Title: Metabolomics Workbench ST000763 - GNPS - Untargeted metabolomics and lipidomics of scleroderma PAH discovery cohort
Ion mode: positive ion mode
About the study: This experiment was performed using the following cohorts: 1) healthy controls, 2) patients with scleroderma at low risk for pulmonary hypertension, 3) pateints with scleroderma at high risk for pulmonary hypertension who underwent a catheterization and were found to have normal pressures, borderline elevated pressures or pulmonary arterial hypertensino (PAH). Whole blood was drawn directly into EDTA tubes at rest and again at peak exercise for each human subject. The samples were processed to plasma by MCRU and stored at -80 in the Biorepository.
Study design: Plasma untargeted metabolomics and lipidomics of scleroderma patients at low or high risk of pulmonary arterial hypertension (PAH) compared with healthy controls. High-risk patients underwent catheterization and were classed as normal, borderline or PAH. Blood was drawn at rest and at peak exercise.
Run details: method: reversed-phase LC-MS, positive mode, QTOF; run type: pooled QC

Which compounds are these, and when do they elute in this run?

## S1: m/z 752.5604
361.2725 -> I=6
363.2895 -> I=182 <C23H39O3+>
364.2609 -> I=25 <C18H39NO4P+>
389.3051 -> I=64 <C25H41O3+>
390.2768 -> I=91 <C20H41NO4P+>
486.2990 -> I=13
611.5405 -> I=410 <C41H71O3+ (loss of C2H8NO4P)>
734.5502 -> I=9
752.5597 -> I=1000 <C43H79NO7P+ precursor>
## S2: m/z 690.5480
125.0020 -> I=5
184.0737 -> I=271 <C5H15NO4P+>
450.2985 -> I=8
480.3458 -> I=6
549.4890 -> I=121 <C35H65O4+ (loss of C3H12NO3P)>
575.5047 -> I=12 <C37H67O4+ (loss of CH10NO3P)>
690.5413 -> I=1000 <C38H77NO7P+ precursor>
## S3: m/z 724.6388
88.1133 -> I=19
425.3625 -> I=145 <C26H49O4+>
437.3621 -> I=15 <C27H49O4+>
439.3790 -> I=46 <C27H51O4+>
451.3793 -> I=189 <C28H51O4+>
453.3932 -> I=89 <C28H53O4+>
465.3935 -> I=75 <C29H53O4+>
467.4081 -> I=10 <C29H55O4+>
479.4102 -> I=84 <C30H55O4+>
481.4282 -> I=25 <C30H57O4+>
493.4253 -> I=30 <C31H57O4+>
507.4412 -> I=74 <C32H59O4+>
509.4521 -> I=10
521.4545 -> I=43 <C33H61O4+>
535.4717 -> I=82 <C34H63O4+ (loss of C10H23NO2)>
549.4876 -> I=103 <C35H65O4+ (loss of C9H21NO2)>
563.5010 -> I=61
577.5173 -> I=78 <C37H69O4+ (loss of C7H17NO2)>
591.5314 -> I=9
637.6696 -> I=39
707.6100 -> I=12
724.6450 -> I=1000 <C44H86NO6+ precursor>
## S4: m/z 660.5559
133.1003 -> I=10
135.1158 -> I=10
171.1165 -> I=12
189.1646 -> I=12
203.1791 -> I=46 <C15H23+>
245.2281 -> I=12
265.2525 -> I=20
269.2277 -> I=67 <C20H29+>
287.2366 -> I=127 <C20H31O+>
337.2752 -> I=35
339.2892 -> I=1000 <C21H39O3+>
361.2736 -> I=181 <C23H37O3+>
625.5135 -> I=280
643.5278 -> I=403 <C41H71O5+ (loss of NH3)>
660.5544 -> I=884 <C41H74NO5+ precursor>
## S5: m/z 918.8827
369.3521 -> I=19
549.4854 -> I=13 <C35H65O4+>
575.5037 -> I=86
577.5176 -> I=34 <C37H69O4+>
591.5678 -> I=9
593.5861 -> I=8 <C39H77O3+>
603.5349 -> I=58
617.5848 -> I=46 <C41H77O3+>
619.6003 -> I=678 <C41H79O3+>
621.6171 -> I=282 <C41H81O3+>
645.6144 -> I=637
647.6324 -> I=147
673.6505 -> I=45
901.8574 -> I=116
918.8799 -> I=1000 <C59H116NO5+ precursor>
## S6: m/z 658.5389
135.1184 -> I=28
137.1322 -> I=27
173.1373 -> I=25
189.1628 -> I=20
201.1644 -> I=24
245.2263 -> I=19
267.2074 -> I=77
269.2241 -> I=36
285.2201 -> I=82 <C20H29O+>
287.2367 -> I=93 <C20H31O+>
311.2560 -> I=123
313.2545 -> I=21
337.2729 -> I=316 <C21H37O3+>
339.2908 -> I=712 <C21H39O3+>
359.2509 -> I=77
359.2668 -> I=25
361.2696 -> I=34
361.2932 -> I=32
593.3854 -> I=21
623.5040 -> I=337 <C41H67O4+ (loss of H2O + NH3)>
641.5137 -> I=408 <C41H69O5+ (loss of NH3)>
658.5399 -> I=1000 <C41H72NO5+ precursor>
## S7: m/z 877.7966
263.2375 -> I=12
264.2394 -> I=13
265.2498 -> I=12
266.2555 -> I=8
314.2796 -> I=7
575.5038 -> I=60
576.5060 -> I=251
577.5104 -> I=458
578.5160 -> I=516 <C36H68NO4+>
579.5246 -> I=410
580.5281 -> I=315
601.5189 -> I=47
602.5216 -> I=236
603.5251 -> I=469
604.5289 -> I=410 <C38H70NO4+>
605.5404 -> I=33
606.5408 -> I=31
842.7559 -> I=26
859.7620 -> I=9
860.7663 -> I=146
874.9927 -> I=15
877.7917 -> I=1000 <C54H105N2O6+ precursor>
## S8: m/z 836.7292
184.0735 -> I=27
491.4086 -> I=37
515.4067 -> I=15
517.4260 -> I=26
521.4517 -> I=11
523.4731 -> I=181 <C33H63O4+>
537.4517 -> I=147 <C33H61O5+>
539.4095 -> I=16
549.4880 -> I=95 <C35H65O4+>
563.4666 -> I=292 <C35H63O5+>
565.4831 -> I=65 <C35H65O5+>
577.5166 -> I=46 <C37H69O4+>
591.4978 -> I=175 <C37H67O5+>
597.4855 -> I=10
599.5043 -> I=13
621.4846 -> I=13
625.5206 -> I=12
653.6079 -> I=16
716.4625 -> I=13
777.5902 -> I=27
819.7079 -> I=106 <C51H95O7+ (loss of NH3)>
836.7232 -> I=1000
## S9: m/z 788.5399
184.0725 -> I=441
185.0771 -> I=43
476.3210 -> I=27
599.5056 -> I=99 <C39H67O4+ (loss of C3H12NO6P)>
603.5351 -> I=1000 <C39H71O4+ (loss of C3H8NO6P)>
605.5130 -> I=88 <C38H69O5+ (loss of C4H10NO5P)>
647.4998 -> I=225 <C36H72O7P+ (loss of C6H7NO3)>
728.5242 -> I=28
728.5735 -> I=23
729.4597 -> I=25
729.4916 -> I=116 <C39H72NO9P+•>
729.5806 -> I=73
730.5960 -> I=844
770.5512 -> I=24
## S10: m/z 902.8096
265.2540 -> I=9
339.2847 -> I=6
575.5076 -> I=7
577.5176 -> I=14
601.5181 -> I=92 <C39H69O4+>
602.5198 -> I=33
603.5335 -> I=506 <C39H71O4+>
604.5347 -> I=13
605.5494 -> I=91 <C39H73O4+>
629.5473 -> I=20
885.7463 -> I=10
885.7837 -> I=37
902.8144 -> I=1000 <C57H108NO6+ precursor>
## S11: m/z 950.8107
265.2519 -> I=6
295.2409 -> I=6
313.2525 -> I=20 <C22H33O+>
315.2714 -> I=9
337.2732 -> I=6
339.2881 -> I=14 <C21H39O3+>
341.2852 -> I=6
575.5014 -> I=36 <C37H67O4+>
577.5081 -> I=7
601.5178 -> I=99 <C39H69O4+>
603.5346 -> I=133 <C39H71O4+>
625.5153 -> I=8
627.5391 -> I=10
628.5345 -> I=7
629.5466 -> I=16
649.5118 -> I=7
651.5345 -> I=243 <C43H71O4+>
653.5477 -> I=98 <C43H73O4+>
677.5490 -> I=38 <C45H73O4+>
915.7775 -> I=15 <C61H103O5+ (loss of H2O + NH3)>
933.7902 -> I=179 <C61H105O6+ (loss of NH3)>
950.8139 -> I=1000 <C61H108NO6+ precursor>
## S12: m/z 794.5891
184.0739 -> I=150 <C5H15NO4P+>
185.0784 -> I=27
186.0788 -> I=14
339.2893 -> I=7 <C21H39O3+>
605.5496 -> I=122 <C39H73O4+ (loss of C3H12NO6P)>
609.5783 -> I=6
625.5120 -> I=20
653.5530 -> I=96
735.4966 -> I=14
745.5009 -> I=8
758.5720 -> I=9 <C42H81NO8P+ (loss of 2 H2O)>
777.5042 -> I=14
777.5693 -> I=10 <C42H82O10P+ (loss of NH3)>
780.5513 -> I=23
781.5597 -> I=8
782.5621 -> I=23
784.5858 -> I=60
785.5892 -> I=117
786.5909 -> I=115
787.6004 -> I=34
790.5813 -> I=6
794.5834 -> I=1000 <C42H85NO10P+ precursor>
## S13: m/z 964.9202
551.5026 -> I=61 <C35H67O4+>
579.5344 -> I=186 <C37H71O4+>
607.5659 -> I=64 <C39H75O4+>
635.5982 -> I=27 <C41H79O4+>
663.6273 -> I=263 <C43H83O4+>
691.6584 -> I=298 <C45H87O4+>
719.6849 -> I=9
879.7366 -> I=7
964.9248 -> I=1000 <C61H122NO6+ precursor>
## S14: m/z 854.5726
184.0733 -> I=96
577.5190 -> I=696 <C37H69O4+>
600.2996 -> I=7
794.5037 -> I=18
795.4886 -> I=10
837.5463 -> I=103 <C43H82O13P+ (loss of NH3)>
854.5620 -> I=1000

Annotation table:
S1 (752.5604): Likely formula C43H78NO7P ([M+H]+, ion C43H79NO7P+). tR 420 s.
S2 (690.5480): [M+H]+ of PC O-30:1, C38H76NO7P. tR 376 s.
S3 (724.6388): Likely formula C44H82O6 ([M+NH4]+, ion C44H86NO6+). Likely class: Glycerolipids. tR 557 s.
S4 (660.5559): Likely formula C41H70O5 ([M+NH4]+, ion C41H74NO5+). Likely class: Glycerolipids. tR 455 s.
S5 (918.8827): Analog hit: TG 56:2 | [M+NH4]+ | delta -13.9793 | +H2 -O. So [M+NH4]+ of C59H112O5. Most simply a carbonyl reduced to CH2, position undetermined. The link is tentative. tR 684 s.
S6 (658.5389): Ion formula probably C41H72NO5+. tR 435 s.
S7 (877.7966): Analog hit: TG 50:2 | [M+NH4]+ | delta +29.0265 | +CH3N. That gives C54H101NO6 ([M+NH4]+). Treat the relationship as a lead only. tR 622 s.
S8 (836.7292): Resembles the [M+NH4]+ spectrum of TG 47:1 (m/z 808.7389); the precursor differs by +CO. Ion C51H98NO7+, neutral C51H94O7. The scaffold is a hypothesis. tR 549 s.
S9 (788.5399): Fragments are those of a phosphatidylserine. Mass fits PS 36:2, C42H78NO10P, as [M+H]+. tR 360 s.
S10 (902.8096): Ion formula probably C57H108NO6+. tR 825 s.
S11 (950.8107): Likely formula C61H104O6 ([M+NH4]+, ion C61H108NO6+). tR 620 s.
S12 (794.5891): Level 4: C42H85NO10P+. tR 383 s.
S13 (964.9202): Ion formula probably C61H122NO6+. tR 704 s.
S14 (854.5726): Fragments are those of a phosphatidylinositol. Mass fits PI 34:1, C43H81O13P, as [M+NH4]+. tR 342 s.
